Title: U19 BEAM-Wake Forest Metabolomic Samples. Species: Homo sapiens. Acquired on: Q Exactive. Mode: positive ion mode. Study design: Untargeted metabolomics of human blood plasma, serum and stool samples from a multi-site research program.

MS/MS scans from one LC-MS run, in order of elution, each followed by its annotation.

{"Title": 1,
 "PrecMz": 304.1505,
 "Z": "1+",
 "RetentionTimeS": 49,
 "peakList": [[70.0291, 21, "C3H4NO+"], [74.0240, 9, "C2H4NO2+"], [84.0446, 7, "C4H6NO+"], [86.0966, 100, "C5H12N+"], [90.9766, 7], [99.0554, 10, "C4H7N2O+"], [127.0506, 18, "C5H7N2O2+"], [131.8911, 6], [132.1023, 56, "C6H14NO2+"], [143.1183, 25, "C7H15N2O+"], [145.0613, 31, "C5H9N2O3+"], [164.9208, 9], [173.0559, 26, "C6H9N2O4+"], [189.1237, 15, "C8H17N2O3+"], [223.1198, 5], [240.1348, 37, "C11H18N3O3+"], [253.8664, 6], [304.1507, 6, "C12H22N3O6+ precursor"]]}
Ion C12H22N3O6+, likely [M+H]+ of C12H21N3O6; structure open. Class: Polypeptides. Estimated probability 0.97.
Chance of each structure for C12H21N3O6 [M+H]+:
- 16% Asp-Gly-Leu, CC(C)CC(NC(=O)CNC(=O)C(N)CC(=O)O)C(=O)O
- 9% Asp-Gly-Ile, CCC(C)C(NC(=O)CNC(=O)C(N)CC(=O)O)C(=O)O
- 75% something else

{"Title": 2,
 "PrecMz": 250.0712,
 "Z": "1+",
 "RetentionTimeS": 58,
 "peakList": [[143.0382, 3], [158.0602, 10, "C10H8NO+"], [186.0555, 100, "C11H8NO2+"], [187.0587, 16], [202.0509, 3], [204.0660, 42, "C11H10NO3+"], [205.0697, 3], [214.0503, 69, "C12H8NO3+"], [215.0536, 12], [232.0606, 83, "C12H10NO4+"], [233.0638, 14], [250.0713, 53, "C12H12NO5+ precursor"]]}
Ion C12H12NO5+, likely [M+H]+ of C12H11NO5; structure open. Estimated probability 0.97.
Chance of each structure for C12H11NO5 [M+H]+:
- 28% 2,3-dihydroxy-3-(4-oxo-1H-quinolin-8-yl)propanoic acid, O=C(O)C(O)C(O)c1cccc2c(=O)cc[nH]c12
- 72% something else

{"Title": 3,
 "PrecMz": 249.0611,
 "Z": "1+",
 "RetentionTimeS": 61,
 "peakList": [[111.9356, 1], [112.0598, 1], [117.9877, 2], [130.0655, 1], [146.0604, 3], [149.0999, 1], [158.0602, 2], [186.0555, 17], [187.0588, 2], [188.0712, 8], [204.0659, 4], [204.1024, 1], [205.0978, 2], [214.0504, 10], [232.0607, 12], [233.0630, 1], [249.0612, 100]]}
Unassigned.

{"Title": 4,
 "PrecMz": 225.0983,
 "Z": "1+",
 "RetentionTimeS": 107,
 "peakList": [[63.0890, 1], [63.9201, 1], [76.9742, 1], [90.9767, 6], [91.0544, 1, "C7H7+"], [104.8899, 1], [105.1041, 1], [106.0502, 1, "C3H8NO3+"], [113.9638, 1], [153.0533, 1], [156.9745, 1], [158.9637, 1], [164.9207, 3], [165.0549, 1], [168.0770, 19, "C7H10N3O2+"], [169.0802, 3], [183.0878, 1, "C7H11N4O2+"], [184.9699, 2], [194.1490, 1], [198.0501, 1], [210.0752, 5, "C8H10N4O3+•"], [225.0983, 100, "C9H13N4O3+ precursor"]]}
Ion C9H13N4O3+, likely [M+H]+ of C9H12N4O3; structure open. Class: Imidazopyrimidines. Estimated probability 0.91.
Chance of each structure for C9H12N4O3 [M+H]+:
- 43% Theacrine, Cn1c(=O)c2c(n(C)c1=O)n(C)c(=O)n2C
- 12% 8-methoxy-1,3,7-trimethylpurine-2,6-dione, COc1nc2c(c(=O)n(C)c(=O)n2C)n1C
- 6% 8-methoxy-1,3,9-trimethylpurine-2,6-dione, COc1nc2c(=O)n(C)c(=O)n(C)c2n1C
- 5% 2-methoxy-3,7,9-trimethylpurine-6,8-dione, COc1nc(=O)c2c(n1C)n(C)c(=O)n2C
- 4% Methylliberine, COc1nc2c(c(=O)n1C)n(C)c(=O)n2C
- 30% something else

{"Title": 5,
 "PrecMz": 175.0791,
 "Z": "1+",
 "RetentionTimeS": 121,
 "peakList": [[61.0111, 23, "C2H5S+"], [69.0703, 100, "C5H9+"], [70.0655, 3], [70.0736, 7], [73.0651, 18, "C4H9O+"], [87.0264, 4, "C4H7S+"], [97.0649, 11, "C6H9O+"], [106.9921, 8], [115.0756, 16, "C6H11O2+"], [125.0028, 12], [128.9511, 9], [135.9459, 3], [146.9615, 3], [158.0030, 6]]}
Ion formula C8H15O2S+; adduct and structure open. Another ion of the same compound would help confirm this. Estimated probability 0.94.

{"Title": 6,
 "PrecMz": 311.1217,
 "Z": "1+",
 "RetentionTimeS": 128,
 "peakList": [[53.9663, 5], [69.0655, 5], [89.0600, 8, "C4H9O2+"], [96.0840, 6], [101.0601, 21, "C5H9O2+"], [149.1880, 6], [154.0842, 25, "C6H13NNaO2+"], [164.9207, 9], [180.0270, 58, "C6H7NNaO4+"], [198.0380, 67, "C6H9NNaO5+"], [269.1105, 9, "C10H18N2NaO5+"], [289.2453, 7], [311.1215, 100, "C12H20N2NaO6+ precursor"]]}
Ion C12H20N2NaO6+, likely [M+Na]+ of C12H20N2O6; structure open. Class: Carboxylic acids and derivatives. Estimated probability 0.92.

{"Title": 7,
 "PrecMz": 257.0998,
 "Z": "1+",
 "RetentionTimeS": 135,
 "peakList": [[55.0185, 4, "C3H3O+"], [60.0814, 11], [81.0010, 4], [85.0286, 100, "C4H5O2+"], [97.0649, 16, "C6H9O+"], [115.0755, 3], [131.0473, 7], [135.0480, 4], [140.0627, 3], [167.0859, 14], [193.8107, 3], [199.0970, 21, "C10H15O4+"], [201.9811, 4], [239.8914, 3], [257.0999, 51, "C10H18NaO6+ precursor"]]}
Ion C10H18NaO6+, likely [M+Na]+ of C10H18O6; structure open. Another ion of the same compound would help confirm this. Estimated probability 0.91.

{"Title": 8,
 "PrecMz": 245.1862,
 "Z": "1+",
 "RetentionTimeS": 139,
 "peakList": [[71.0858, 10, "C5H11+"], [83.0605, 12, "C4H7N2+"], [84.0445, 23, "C4H6NO+"], [86.0965, 41, "C5H12N+"], [99.0805, 7, "C6H11O+"], [101.0711, 6, "C4H9N2O+"], [116.1072, 12, "C6H14NO+"], [124.0873, 10], [129.0661, 36, "C5H9N2O2+"], [130.0502, 100, "C5H8NO3+"], [131.0535, 6], [147.0767, 28, "C5H11N2O3+"]]}
Ion C12H25N2O3+, likely [M+H]+ of C12H24N2O3; structure open. Class: Carboxylic acids and derivatives. Estimated probability 0.96.

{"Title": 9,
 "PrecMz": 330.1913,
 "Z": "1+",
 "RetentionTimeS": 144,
 "peakList": [[60.0813, 19, "C3H10N+"], [85.0286, 55, "C4H5O2+"], [95.0856, 16, "C7H11+"], [103.0391, 5, "C4H7O3+"], [105.0699, 10, "C8H9+"], [123.0806, 48, "C8H11O+"], [124.0873, 6], [125.0604, 5, "C7H9O2+"], [144.1021, 7, "C7H14NO2+"], [151.0755, 72, "C9H11O2+"], [152.0788, 10], [165.1139, 5], [169.0862, 14, "C9H13O3+"], [232.9863, 5], [253.1071, 12, "C13H17O5+"], [259.7210, 4], [330.1912, 100, "C16H28NO6+ precursor"]]}
Level 3: CAR 9:2;O2 | C16H27NO6 | [M+H]+.

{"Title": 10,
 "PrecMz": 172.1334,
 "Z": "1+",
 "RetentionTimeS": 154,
 "peakList": [[67.0546, 12, "C5H7+"], [72.0811, 10], [83.0857, 6, "C6H11+"], [86.0965, 7], [89.0711, 6], [89.9400, 9], [100.1122, 100], [101.1156, 8], [107.9507, 10], [109.1014, 24, "C8H13+"], [111.0806, 15, "C7H11O+"], [113.1075, 17], [122.0194, 8], [125.0964, 11, "C8H13O+"], [128.1436, 15], [130.9668, 30], [132.0040, 5], [142.1468, 66], [143.1501, 11], [148.9772, 42], [149.9406, 8], [150.0144, 10]]}
Ion formula C9H18NO2+; adduct and structure open. Estimated probability 0.99.

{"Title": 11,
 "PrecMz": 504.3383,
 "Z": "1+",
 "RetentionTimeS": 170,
 "peakList": [[59.0496, 13, "C3H7O+"], [73.0287, 3], [86.0967, 4], [87.0442, 10, "C4H7O2+"], [89.0598, 100, "C4H9O2+"], [90.0631, 5], [101.0598, 5, "C5H9O2+"], [103.0755, 7, "C5H11O2+"], [133.0863, 65, "C6H13O3+"], [134.0895, 5], [147.1017, 14, "C7H15O3+"], [175.0965, 3], [177.1126, 14, "C8H17O4+"], [191.1282, 6, "C9H19O4+"]]}
Ion C22H50NO11+, likely [M+NH4]+ of C22H46O11; structure open. Class: Organooxygen compounds. Estimated probability 0.98.
Chance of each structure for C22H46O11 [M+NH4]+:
- 8% CC(O)COC(C)COCCOCCOCCOCCOCCOCCOCCOCCO (in silico)
- 8% COCCOCCOCCOCCOCCOCCOCCOCCOCCOCCOC
- 3% COCCOCCOCCOCCOCCOCCOCCOCCOCCOCCCO
- 81% something else

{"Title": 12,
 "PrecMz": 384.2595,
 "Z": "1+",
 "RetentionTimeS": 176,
 "peakList": [[59.0497, 11, "C3H7O+"], [73.0288, 4], [73.0651, 4], [85.0651, 14, "C5H9O+"], [87.0441, 51, "C4H7O2+"], [89.0598, 100, "C4H9O2+"], [90.0634, 6], [101.0600, 5, "C5H9O2+"], [103.0756, 10, "C5H11O2+"], [117.0915, 5, "C6H13O2+"], [129.0911, 23, "C7H13O2+"], [133.0863, 59, "C6H13O3+"], [147.1021, 6, "C7H15O3+"], [161.1179, 5, "C8H17O3+"], [173.1180, 8, "C9H17O3+"], [177.1127, 11, "C8H17O4+"], [181.0242, 4], [211.8931, 4], [221.1388, 5, "C10H21O5+"], [265.1192, 4], [339.2382, 4], [367.2331, 12, "C17H35O8+"]]}
Ion C17H38NO8+, likely [M+NH4]+ of C17H34O8; structure open. Estimated probability 0.96.
Chance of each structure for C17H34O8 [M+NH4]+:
- 25% C=CCOCCOCCOCCOCCOCCOCCOCCO
- 5% 1,4,7,10,13,16,19,22-octaoxacyclopentacosane, C1COCCOCCOCCOCCOCCOCCOCCOC1
- 70% something else

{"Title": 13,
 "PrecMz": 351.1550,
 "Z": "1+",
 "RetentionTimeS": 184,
 "peakList": [[91.8883, 14], [120.0811, 17, "C8H10N+"], [127.0394, 8, "C6H7O3+"], [136.0762, 11, "C8H10NO+"], [148.0761, 26, "C9H10NO+"], [162.0787, 12, "C9H10N2O+•"], [162.0913, 14, "C10H12NO+"], [163.0868, 60, "C9H11N2O+"], [164.0950, 37, "C9H12N2O+•"], [187.0870, 42, "C11H11N2O+"], [188.0712, 34, "C11H10NO2+"], [190.0866, 48, "C11H12NO2+"], [191.0820, 33, "C10H11N2O2+"], [191.0898, 10], [205.0977, 88, "C11H13N2O2+"], [206.1062, 9, "C11H14N2O2+•"], [207.1132, 42, "C11H15N2O2+"], [216.1018, 8, "C13H14NO2+"], [269.1284, 6, "C16H17N2O2+"], [315.1338, 8, "C17H19N2O4+"], [333.1445, 8, "C17H21N2O5+"], [351.1557, 100, "C17H23N2O6+ precursor"]]}
Best ion formula, uncertain: C17H23N2O6+. Another ion of the same compound would help confirm this. Estimated probability 0.88.

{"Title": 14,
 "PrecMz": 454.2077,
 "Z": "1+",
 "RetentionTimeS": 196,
 "peakList": [[59.0496, 6, "C3H7O+"], [86.0965, 55, "C5H12N+"], [89.0597, 4, "C4H9O2+"], [101.0601, 4], [103.0756, 3], [168.1386, 4], [278.1753, 100, "C16H24NO3+"], [279.1787, 15]]}
Ion C22H32NO9+, likely [M+H]+ of C22H31NO9; structure open. Class: Organooxygen compounds. Estimated probability 0.96.
Chance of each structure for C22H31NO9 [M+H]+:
- 12% O=C(O)C1OC(Oc2cc(CCCCC(=O)N3CCCCC3)ccc2O)C(O)C(O)C1O (in silico)
- 10% O=C(O)C1OC(Oc2ccc(CCCCC(=O)N3CCCCC3)cc2O)C(O)C(O)C1O (in silico)
- 78% something else

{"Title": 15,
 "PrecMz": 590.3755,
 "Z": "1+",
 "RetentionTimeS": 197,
 "peakList": [[53.0199, 5], [59.0496, 21, "C3H7O+"], [66.9466, 5], [87.0441, 15, "C4H7O2+"], [89.0598, 39, "C4H9O2+"], [91.8874, 7], [91.8899, 13], [101.0598, 8, "C5H9O2+"], [103.0391, 100, "C4H7O3+"], [133.0862, 27, "C6H13O3+"], [147.0655, 7, "C6H11O4+"], [147.1023, 11, "C7H15O3+"], [186.0635, 7], [199.2467, 6], [261.0238, 6, "C9H9O9+"], [310.0316, 7], [368.2953, 7], [490.8200, 8]]}
Ion C26H56NO13+, likely [M+NH4]+ of C26H52O13; structure open. Class: Carboxylic acids and derivatives. Estimated probability 0.94.
Chance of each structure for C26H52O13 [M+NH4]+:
- 7% COC(=O)COCCOCCOCCOCCOCCOCCOCCOCCOCCOCCOC(C)C
- 5% CC(C)(C)OC(=O)COCCOCCOCCOCCOCCOCCOCCOCCOCCOCCO
- 88% something else

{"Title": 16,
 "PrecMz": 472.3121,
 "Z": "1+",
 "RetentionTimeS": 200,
 "peakList": [[59.0496, 43, "C3H7O+"], [60.0529, 3], [64.9779, 20], [86.0966, 4], [87.0442, 19, "C4H7O2+"], [89.0598, 11, "C4H9O2+"], [101.0599, 4, "C5H9O2+"], [103.0391, 100, "C4H7O3+"], [103.0755, 13, "C5H11O2+"], [104.0428, 5], [116.0342, 4], [117.0548, 41, "C5H9O3+"], [125.9124, 4], [147.0655, 5, "C6H11O4+"], [147.1021, 7, "C7H15O3+"], [158.1379, 4], [161.0807, 6, "C7H13O4+"], [170.9895, 4], [200.9528, 16], [347.1320, 6], [371.7213, 5]]}
Ion C21H46NO10+, likely [M+NH4]+ of C21H42O10; structure open. Class: Carboxylic acids and derivatives. Estimated probability 0.97.
Chance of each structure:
- 24% CCCCOCCOCCOCCOCCOCCOCCOCCOCC(=O)OC as [M+NH4]+
- 13% COCCOCCOCCOCCOCCOCCOCCOCC(=O)OC(C)(C)C as [M+NH4]+
- 6% COCCOCCOCCOCCOCCOCCOCCOCCOCCOCCN as [M+H]+
- 57% something else

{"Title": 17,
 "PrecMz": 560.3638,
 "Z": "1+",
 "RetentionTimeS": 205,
 "peakList": [[54.0335, 4], [59.0496, 23, "C3H7O+"], [87.0442, 18, "C4H7O2+"], [89.0598, 30, "C4H9O2+"], [101.0596, 6, "C5H9O2+"], [103.0391, 100, "C4H7O3+"], [103.0755, 6, "C5H11O2+"], [117.0549, 10, "C5H9O3+"], [133.0863, 16, "C6H13O3+"], [147.0655, 8, "C6H11O4+"], [147.1017, 8, "C7H15O3+"], [161.0812, 5, "C7H13O4+"], [165.0911, 5, "C10H13O2+"], [176.2234, 5], [182.9310, 5], [221.1789, 5], [227.0899, 5], [330.3120, 6], [334.3078, 5], [450.2217, 6], [554.2166, 5]]}
Ion C25H54NO12+, likely [M+NH4]+ of C25H50O12; structure open. Estimated probability 0.97.
Chance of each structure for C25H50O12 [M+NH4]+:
- 45% COCCOCCOCCOCCOCCOCCOCCOCCOCCOCC(=O)OC(C)(C)C
- 6% CCCCOCCOCCOCCOCCOCCOCCOCCOCCOCCOCC(=O)OC
- 49% something else

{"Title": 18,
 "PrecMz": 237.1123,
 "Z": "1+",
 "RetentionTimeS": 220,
 "peakList": [[107.0858, 3], [119.0860, 3], [135.0808, 24, "C9H11O+"], [147.0810, 4], [149.0966, 3], [177.0913, 13, "C11H13O2+"], [191.1071, 5, "C12H15O2+"], [193.0864, 9, "C11H13O3+"], [195.1022, 100, "C11H15O3+"], [196.1055, 12], [237.1123, 4, "C13H17O4+ precursor"]]}
Ion formula C13H17O4+; adduct and structure open. Estimated probability 0.99.

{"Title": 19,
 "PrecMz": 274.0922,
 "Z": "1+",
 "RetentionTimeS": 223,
 "peakList": [[60.0448, 19, "C2H6NO+"], [81.0699, 10, "C6H9+"], [95.0492, 9, "C6H7O+"], [95.0855, 8, "C7H11+"], [120.0447, 10, "C7H6NO+"], [121.0287, 100, "C7H5O2+"], [123.0441, 10, "C7H7O2+"], [123.0807, 11, "C8H11O+"], [150.0551, 16, "C8H8NO2+"], [151.0391, 27, "C8H7O3+"], [151.0759, 10, "C9H11O2+"], [166.0502, 11, "C8H8NO3+"], [167.0340, 57, "C8H7O4+"], [172.0607, 10, "C7H10NO4+"], [178.0499, 10, "C9H8NO3+"], [179.0340, 24, "C9H7O4+"], [195.1387, 11], [196.0610, 13, "C9H10NO4+"], [197.0450, 44, "C9H9O5+"], [214.0714, 10, "C9H12NO5+"], [215.0557, 10, "C9H11O6+"], [274.0921, 28, "C11H16NO7+ precursor"]]}
Ion formula C11H16NO7+; adduct and structure open. Estimated probability 1.00.

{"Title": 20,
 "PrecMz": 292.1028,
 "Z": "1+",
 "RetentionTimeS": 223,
 "peakList": [[60.0449, 30, "C2H6NO+"], [103.0391, 9, "C4H7O3+"], [121.0287, 100, "C7H5O2+"], [122.0321, 10], [150.0550, 14, "C8H8NO2+"], [151.0392, 24, "C8H7O3+"], [154.0501, 10, "C7H8NO3+"], [166.0501, 11, "C8H8NO3+"], [167.0341, 72, "C8H7O4+"], [172.0605, 16, "C7H10NO4+"], [178.0502, 14, "C9H8NO3+"], [179.0339, 34, "C9H7O4+"], [184.0609, 10, "C8H10NO4+"], [186.0766, 10, "C8H12NO4+"], [196.0609, 16, "C9H10NO4+"], [197.0451, 51, "C9H9O5+"], [214.0710, 19, "C9H12NO5+"], [215.0553, 13, "C9H11O6+"], [232.0817, 14, "C9H14NO6+"], [256.0818, 9, "C11H14NO6+"], [274.0922, 48, "C11H16NO7+"], [292.1030, 15, "C11H18NO8+ precursor"]]}
Ion formula C11H18NO8+; adduct and structure open. Class: Organooxygen compounds. Estimated probability 1.00.

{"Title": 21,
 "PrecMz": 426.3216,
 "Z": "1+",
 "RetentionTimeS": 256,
 "peakList": [[59.0496, 28, "C3H7O+"], [81.0701, 4], [86.0965, 10], [87.0441, 3], [89.0598, 13], [101.0598, 5, "C5H9O2+"], [103.0755, 10, "C5H11O2+"], [137.0602, 4, "C8H9O2+"], [147.1017, 5, "C7H15O3+"], [159.1169, 5, "C12H15+"], [199.1487, 4], [213.1642, 6, "C16H21+"], [227.1800, 4, "C17H23+"], [245.1538, 6], [319.2422, 4], [337.2526, 7, "C24H33O+"], [346.2378, 9, "C21H32NO3+"], [355.2633, 100, "C24H35O2+"], [356.2667, 28], [357.2701, 3], [373.2740, 35, "C24H37O3+"], [374.2769, 11]]}
Ion formula C24H44NO5+; adduct and structure open. Class: Steroids and steroid derivatives. Estimated probability 1.00.

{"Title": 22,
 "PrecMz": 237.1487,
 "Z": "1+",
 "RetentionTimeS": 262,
 "peakList": [[90.9768, 20], [93.0701, 7, "C7H9+"], [95.0855, 10, "C7H11+"], [107.0857, 5, "C8H11+"], [109.1014, 6, "C8H13+"], [123.0806, 10, "C8H11O+"], [132.9875, 7], [133.1014, 4, "C10H13+"], [135.0808, 12, "C9H11O+"], [137.8296, 4], [149.0601, 8, "C9H9O2+"], [154.9669, 5], [159.1167, 5, "C12H15+"], [172.9779, 11], [179.1069, 6, "C11H15O2+"], [191.1436, 7, "C13H19O+"], [195.1384, 71, "C12H19O2+"], [196.1416, 10], [205.1228, 20, "C13H17O2+"], [219.1382, 5, "C14H19O2+"], [220.1462, 28, "C14H20O2+•"], [237.1488, 100, "C14H21O3+ precursor"]]}
Ion formula C14H21O3+; adduct and structure open. Estimated probability 0.99.

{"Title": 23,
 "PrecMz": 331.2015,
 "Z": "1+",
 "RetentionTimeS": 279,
 "peakList": [[98.9843, 9], [112.0759, 5, "C6H10NO+"], [135.0444, 10, "C8H7O2+"], [201.0552, 65, "C12H9O3+"], [202.0585, 9], [286.1439, 100, "C17H20NO3+"], [287.1473, 22]]}
Ion C19H27N2O3+, likely [M+H]+ of C19H26N2O3; structure open. Class: Benzodioxoles. Estimated probability 0.98.

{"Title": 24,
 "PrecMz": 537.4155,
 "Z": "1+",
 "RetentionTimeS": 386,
 "peakList": [[55.0547, 21, "C4H7+"], [67.0546, 49, "C5H7+"], [69.0702, 45, "C5H9+"], [81.0700, 100, "C6H9+"], [93.0701, 20, "C7H9+"], [95.0856, 95, "C7H11+"], [97.1014, 25, "C7H13+"], [101.0598, 25, "C5H9O2+"], [105.0700, 18, "C8H9+"], [107.0857, 28, "C8H11+"], [109.1014, 46, "C8H13+"], [111.0443, 35, "C6H7O2+"], [121.1015, 26, "C9H13+"], [123.1171, 38, "C9H15+"], [131.0859, 21, "C10H11+"], [133.1013, 19, "C10H13+"], [135.1173, 27, "C10H15+"], [137.1329, 24, "C10H17+"], [163.1481, 22, "C12H19+"], [279.2319, 25, "C18H31O2+"], [293.2476, 22, "C19H33O2+"], [389.3419, 46, "C26H45O2+"]]}
Ion C32H57O6+; neutral C32H56O6, RDBE 5; structure open.

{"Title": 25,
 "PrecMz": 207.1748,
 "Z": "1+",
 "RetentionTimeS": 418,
 "peakList": [[67.0546, 21, "C5H7+"], [81.0701, 32, "C6H9+"], [85.0650, 10, "C5H9O+"], [91.0544, 13, "C7H7+"], [93.0700, 18, "C7H9+"], [95.0856, 34, "C7H11+"], [105.0700, 12, "C8H9+"], [107.0857, 25, "C8H11+"], [109.1014, 32, "C8H13+"], [119.0858, 26, "C9H11+"], [121.1015, 14, "C9H13+"], [123.1171, 23, "C9H15+"], [133.1016, 43, "C10H13+"], [135.1173, 11, "C10H15+"], [140.0686, 16], [147.1172, 29, "C11H15+"], [149.1328, 11, "C11H17+"], [161.1326, 11, "C12H17+"], [163.1482, 17, "C12H19+"], [189.1643, 100, "C14H21+"], [190.1676, 19], [207.1748, 77, "C14H23O+ precursor"]]}
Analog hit: b-Caryophyllene oxide | C=C1CCC2OC2(C)CCC2C1CC2(C)C | [M+H]+ | delta -14.0157 | -CH2. Likely C14H22O, observed as [M+H]+. Reads as one CH2 fewer (demethylated form or lower homolog). Treat the relationship as a lead only.
